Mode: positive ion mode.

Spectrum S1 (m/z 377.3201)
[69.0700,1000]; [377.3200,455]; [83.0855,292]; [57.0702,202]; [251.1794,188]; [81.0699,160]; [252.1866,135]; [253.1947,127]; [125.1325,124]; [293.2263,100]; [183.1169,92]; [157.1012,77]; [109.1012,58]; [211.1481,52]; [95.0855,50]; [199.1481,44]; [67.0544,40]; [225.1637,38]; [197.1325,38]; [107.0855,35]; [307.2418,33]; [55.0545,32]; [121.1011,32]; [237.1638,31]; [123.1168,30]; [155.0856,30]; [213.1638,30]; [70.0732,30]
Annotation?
The ion is C28H41+. Likely class: Steroids and steroid derivatives. RT = 9.8 min.
Annotated peaks: m/z 57.0702 C4H9+; m/z 67.0544 C5H7+; m/z 69.0700 C5H9+; m/z 81.0699 C6H9+; m/z 83.0855 C6H11+; m/z 95.0855 C7H11+; m/z 109.1012 C8H13+; m/z 125.1325 C9H17+; m/z 157.1012 C12H13+; m/z 183.1169 C14H15+ loss of C14H26; m/z 199.1481 C15H19+ loss of C13H22; m/z 211.1481 C16H19+ loss of C12H22; m/z 251.1794 C19H23+ loss of C9H18; m/z 252.1866 C19H24+•; m/z 253.1947 C19H25+ loss of C9H16; m/z 293.2263 C22H29+ loss of C6H12; m/z 377.3200 precursor

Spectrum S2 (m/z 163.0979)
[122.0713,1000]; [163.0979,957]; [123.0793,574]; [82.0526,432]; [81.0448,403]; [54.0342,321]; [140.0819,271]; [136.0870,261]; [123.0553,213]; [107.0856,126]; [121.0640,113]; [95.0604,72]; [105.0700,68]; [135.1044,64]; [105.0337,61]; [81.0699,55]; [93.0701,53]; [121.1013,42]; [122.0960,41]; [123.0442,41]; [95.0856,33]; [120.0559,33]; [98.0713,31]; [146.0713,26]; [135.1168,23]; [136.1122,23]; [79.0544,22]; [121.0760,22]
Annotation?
The ion is C8H11N4+. RT = 9.8 min.
Annotated peaks: m/z 54.0342 C3H4N+ loss of C5H7N3; m/z 81.0448 C4H5N2+ loss of C4H6N2; m/z 81.0699 C6H9+ loss of C2H2N4; m/z 95.0604 C5H7N2+ loss of C3H4N2; m/z 121.0640 C6H7N3+•; m/z 122.0713 C6H8N3+ loss of C2H3N; m/z 123.0793 C6H9N3+•; m/z 136.0870 C7H10N3+ loss of HCN; m/z 163.0979 precursor

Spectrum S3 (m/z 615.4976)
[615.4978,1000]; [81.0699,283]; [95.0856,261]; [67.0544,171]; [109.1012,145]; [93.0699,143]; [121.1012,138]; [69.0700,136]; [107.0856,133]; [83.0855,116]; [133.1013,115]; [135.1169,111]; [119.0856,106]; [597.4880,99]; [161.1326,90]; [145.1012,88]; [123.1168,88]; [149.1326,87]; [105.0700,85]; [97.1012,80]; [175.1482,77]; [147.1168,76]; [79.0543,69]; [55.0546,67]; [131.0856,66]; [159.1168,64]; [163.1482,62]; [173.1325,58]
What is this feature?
The ion is C39H67O5+. Likely class: Glycerolipids. RT = 9.8 min.
Annotated peaks: m/z 55.0546 C4H7+; m/z 67.0544 C5H7+; m/z 69.0700 C5H9+; m/z 79.0543 C6H7+; m/z 81.0699 C6H9+; m/z 83.0855 C6H11+; m/z 93.0699 C7H9+; m/z 95.0856 C7H11+; m/z 97.1012 C7H13+; m/z 105.0700 C8H9+; m/z 107.0856 C8H11+; m/z 109.1012 C8H13+; m/z 119.0856 C9H11+; m/z 131.0856 C10H11+; m/z 145.1012 C11H13+; m/z 149.1326 C11H17+; m/z 159.1168 C12H15+; m/z 161.1326 C12H17+; m/z 163.1482 C12H19+; m/z 173.1325 C13H17+; m/z 175.1482 C13H19+; m/z 597.4880 C39H65O4+ loss of H2O; m/z 615.4978 precursor

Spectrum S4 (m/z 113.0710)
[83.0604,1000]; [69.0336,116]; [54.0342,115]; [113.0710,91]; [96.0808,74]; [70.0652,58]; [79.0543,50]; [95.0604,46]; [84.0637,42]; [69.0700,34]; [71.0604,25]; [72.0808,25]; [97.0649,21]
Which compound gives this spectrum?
C5H9N2O+; most likely C5H8N2O as [M+H]+. No structure assigned. RT = 9.9 min.
Annotated peaks: m/z 54.0342 C3H4N+ loss of C2H5NO; m/z 69.0336 C4H5O+ loss of CH4N2; m/z 70.0652 C4H8N+ loss of HNCO; m/z 83.0604 C4H7N2+ loss of CH2O; m/z 95.0604 C5H7N2+ loss of H2O; m/z 113.0710 precursor
Possible structures for C5H8N2O [M+H]+ (probability): 2H-pyrimidin-1-ylmethanol, OCN1C=CC=NC1 (0.28); something else (0.72)

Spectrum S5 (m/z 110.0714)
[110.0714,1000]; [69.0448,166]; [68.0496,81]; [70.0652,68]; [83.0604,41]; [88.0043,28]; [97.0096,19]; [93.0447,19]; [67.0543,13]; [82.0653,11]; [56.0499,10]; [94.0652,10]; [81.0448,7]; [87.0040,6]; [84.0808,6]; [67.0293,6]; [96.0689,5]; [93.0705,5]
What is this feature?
The ion is C5H8N3+. RT = 9.9 min.
Annotated peaks: m/z 56.0499 C3H6N+ loss of C2H2N2; m/z 68.0496 C4H6N+ loss of CH2N2; m/z 69.0448 C3H5N2+ loss of C2H3N; m/z 70.0652 C4H8N+ loss of CN2; m/z 81.0448 C4H5N2+ loss of CH3N; m/z 83.0604 C4H7N2+ loss of HCN; m/z 93.0447 C5H5N2+ loss of NH3; m/z 110.0714 precursor

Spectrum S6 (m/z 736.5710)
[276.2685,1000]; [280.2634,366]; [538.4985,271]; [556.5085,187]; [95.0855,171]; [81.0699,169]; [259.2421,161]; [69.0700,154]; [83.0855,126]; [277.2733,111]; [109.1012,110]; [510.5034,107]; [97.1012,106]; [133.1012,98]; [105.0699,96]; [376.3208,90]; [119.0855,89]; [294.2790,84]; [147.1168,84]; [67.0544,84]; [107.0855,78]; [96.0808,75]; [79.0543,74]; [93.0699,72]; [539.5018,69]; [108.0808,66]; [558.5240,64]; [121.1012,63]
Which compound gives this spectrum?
C43H78NO8+; most likely C43H77NO8 as [M+H]+. No structure assigned. RT = 9.9 min.
Annotated peaks: m/z 67.0544 C5H7+; m/z 69.0700 C5H9+; m/z 79.0543 C6H7+; m/z 81.0699 C6H9+; m/z 83.0855 C6H11+; m/z 93.0699 C7H9+; m/z 95.0855 C7H11+; m/z 96.0808 C6H10N+; m/z 97.1012 C7H13+; m/z 105.0699 C8H9+; m/z 107.0855 C8H11+; m/z 108.0808 C7H10N+; m/z 109.1012 C8H13+; m/z 119.0855 C9H11+; m/z 259.2421 C19H31+; m/z 276.2685 C19H34N+; m/z 280.2634 C18H34NO+; m/z 294.2790 C19H36NO+; m/z 376.3208 C24H42NO2+; m/z 510.5034 C36H64N+; m/z 538.4985 C37H64NO+ loss of C6H14O7; m/z 556.5085 C37H66NO2+ loss of C6H12O6; m/z 558.5240 C37H68NO2+ loss of C6H10O6

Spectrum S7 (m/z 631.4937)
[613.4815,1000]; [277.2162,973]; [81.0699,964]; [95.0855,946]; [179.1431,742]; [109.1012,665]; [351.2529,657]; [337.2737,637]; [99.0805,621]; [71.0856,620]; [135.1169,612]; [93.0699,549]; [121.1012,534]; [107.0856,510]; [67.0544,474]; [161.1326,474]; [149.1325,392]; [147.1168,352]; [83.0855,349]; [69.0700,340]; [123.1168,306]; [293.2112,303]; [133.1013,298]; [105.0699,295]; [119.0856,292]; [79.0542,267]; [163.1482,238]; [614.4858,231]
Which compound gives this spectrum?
C39H67O6+; most likely C39H66O6 as [M+H]+. No structure assigned. Likely class: Glycerolipids. RT = 10.0 min.
Annotated peaks: m/z 67.0544 C5H7+; m/z 69.0700 C5H9+; m/z 71.0856 C5H11+; m/z 79.0542 C6H7+; m/z 81.0699 C6H9+; m/z 83.0855 C6H11+; m/z 93.0699 C7H9+; m/z 95.0855 C7H11+; m/z 99.0805 C6H11O+; m/z 105.0699 C8H9+; m/z 107.0856 C8H11+; m/z 109.1012 C8H13+; m/z 119.0856 C9H11+; m/z 149.1325 C11H17+; m/z 161.1326 C12H17+; m/z 163.1482 C12H19+; m/z 179.1431 C12H19O+; m/z 277.2162 C18H29O2+; m/z 293.2112 C18H29O3+; m/z 337.2737 C21H37O3+; m/z 351.2529 C21H35O4+; m/z 613.4815 C39H65O5+ loss of H2O

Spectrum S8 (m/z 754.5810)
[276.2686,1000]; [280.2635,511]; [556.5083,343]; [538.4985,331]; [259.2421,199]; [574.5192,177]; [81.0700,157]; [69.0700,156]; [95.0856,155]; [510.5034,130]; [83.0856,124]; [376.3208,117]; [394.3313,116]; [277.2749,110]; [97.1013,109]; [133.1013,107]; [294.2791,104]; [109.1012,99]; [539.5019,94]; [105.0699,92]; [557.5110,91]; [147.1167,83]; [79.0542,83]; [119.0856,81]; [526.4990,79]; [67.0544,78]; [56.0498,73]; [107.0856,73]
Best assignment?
C43H80NO9+; most likely C43H79NO9 as [M+H]+. No structure assigned. RT = 10.0 min.
Annotated peaks: m/z 56.0498 C3H6N+; m/z 67.0544 C5H7+; m/z 69.0700 C5H9+; m/z 79.0542 C6H7+; m/z 81.0700 C6H9+; m/z 83.0856 C6H11+; m/z 95.0856 C7H11+; m/z 97.1013 C7H13+; m/z 105.0699 C8H9+; m/z 107.0856 C8H11+; m/z 109.1012 C8H13+; m/z 119.0856 C9H11+; m/z 259.2421 C19H31+; m/z 276.2686 C19H34N+; m/z 280.2635 C18H34NO+; m/z 294.2791 C19H36NO+; m/z 376.3208 C24H42NO2+; m/z 394.3313 C24H44NO3+; m/z 510.5034 C36H64N+; m/z 526.4990 C36H64NO+; m/z 556.5083 C37H66NO2+ loss of C6H14O7; m/z 574.5192 C37H68NO3+ loss of C6H12O6

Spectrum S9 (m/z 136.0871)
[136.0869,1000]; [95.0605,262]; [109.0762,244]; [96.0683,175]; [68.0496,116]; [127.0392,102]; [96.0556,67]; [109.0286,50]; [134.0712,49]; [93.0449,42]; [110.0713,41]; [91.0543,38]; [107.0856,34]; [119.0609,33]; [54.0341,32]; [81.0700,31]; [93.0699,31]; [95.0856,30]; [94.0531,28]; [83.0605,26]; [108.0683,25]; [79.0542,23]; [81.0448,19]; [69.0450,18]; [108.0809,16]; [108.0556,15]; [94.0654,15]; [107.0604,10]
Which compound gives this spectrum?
The ion is C7H10N3+. RT = 10.0 min.
Annotated peaks: m/z 54.0341 C3H4N+ loss of C4H6N2; m/z 68.0496 C4H6N+ loss of C3H4N2; m/z 69.0450 C3H5N2+ loss of C4H5N; m/z 79.0542 C6H7+ loss of CH3N3; m/z 81.0448 C4H5N2+ loss of C3H5N; m/z 81.0700 C6H9+ loss of CHN3; m/z 83.0605 C4H7N2+ loss of C3H3N; m/z 93.0449 C5H5N2+ loss of C2H5N; m/z 94.0531 C5H6N2+•; m/z 94.0654 C6H8N+ loss of CH2N2; m/z 95.0605 C5H7N2+ loss of C2H3N; m/z 96.0556 C4H6N3+ loss of C3H4; m/z 108.0556 C5H6N3+ loss of C2H4; m/z 109.0762 C6H9N2+ loss of HCN; m/z 110.0713 C5H8N3+ loss of C2H2; m/z 119.0609 C7H7N2+ loss of NH3; m/z 136.0869 precursor

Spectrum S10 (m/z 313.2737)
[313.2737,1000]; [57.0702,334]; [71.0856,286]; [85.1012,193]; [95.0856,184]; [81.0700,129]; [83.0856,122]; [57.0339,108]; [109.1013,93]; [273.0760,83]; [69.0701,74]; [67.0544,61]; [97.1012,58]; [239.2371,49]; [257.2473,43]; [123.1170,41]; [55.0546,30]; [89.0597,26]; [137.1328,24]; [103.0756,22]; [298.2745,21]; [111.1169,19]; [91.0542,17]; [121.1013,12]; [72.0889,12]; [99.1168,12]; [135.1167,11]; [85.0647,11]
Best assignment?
The ion is C19H37O3+. Likely class: Glycerolipids. RT = 10.0 min.
Annotated peaks: m/z 55.0546 C4H7+; m/z 57.0339 C3H5O+; m/z 57.0702 C4H9+; m/z 67.0544 C5H7+; m/z 69.0701 C5H9+; m/z 71.0856 C5H11+; m/z 81.0700 C6H9+; m/z 83.0856 C6H11+; m/z 85.1012 C6H13+; m/z 91.0542 C7H7+; m/z 95.0856 C7H11+; m/z 97.1012 C7H13+; m/z 103.0756 C5H11O2+; m/z 109.1013 C8H13+; m/z 111.1169 C8H15+; m/z 137.1328 C10H17+ loss of C9H20O3; m/z 239.2371 C16H31O+ loss of C3H6O2; m/z 257.2473 C16H33O2+ loss of C3H4O; m/z 313.2737 precursor

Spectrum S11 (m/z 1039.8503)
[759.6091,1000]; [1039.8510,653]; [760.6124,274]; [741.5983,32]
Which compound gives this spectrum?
Unassigned. RT = 10.0 min

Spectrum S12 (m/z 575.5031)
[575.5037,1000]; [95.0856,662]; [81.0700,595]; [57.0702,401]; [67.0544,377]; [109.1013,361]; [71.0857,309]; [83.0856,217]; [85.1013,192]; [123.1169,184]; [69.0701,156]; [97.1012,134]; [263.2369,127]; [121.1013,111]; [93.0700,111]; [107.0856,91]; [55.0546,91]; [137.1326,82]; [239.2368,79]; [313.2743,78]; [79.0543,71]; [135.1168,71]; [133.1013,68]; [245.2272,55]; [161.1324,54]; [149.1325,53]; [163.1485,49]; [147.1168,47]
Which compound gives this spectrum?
The ion is C37H67O4+. Likely class: Glycerolipids. RT = 10.0 min.
Annotated peaks: m/z 55.0546 C4H7+; m/z 57.0702 C4H9+; m/z 67.0544 C5H7+; m/z 69.0701 C5H9+; m/z 71.0857 C5H11+; m/z 79.0543 C6H7+; m/z 81.0700 C6H9+; m/z 83.0856 C6H11+; m/z 85.1013 C6H13+; m/z 93.0700 C7H9+; m/z 95.0856 C7H11+; m/z 97.1012 C7H13+; m/z 107.0856 C8H11+; m/z 109.1013 C8H13+; m/z 137.1326 C10H17+; m/z 149.1325 C11H17+; m/z 161.1324 C12H17+; m/z 163.1485 C12H19+; m/z 239.2368 C16H31O+; m/z 245.2272 C18H29+; m/z 263.2369 C18H31O+; m/z 313.2743 C19H37O3+; m/z 575.5037 precursor

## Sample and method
Sample origin: Alternaria
Mass spectrometer: Q Exactive
Material: fungal culture extract
Extract: ethyl acetate
Time: 3 weeks
Method: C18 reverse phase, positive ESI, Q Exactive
Title: Chemical and Genetic Fungal Diversity
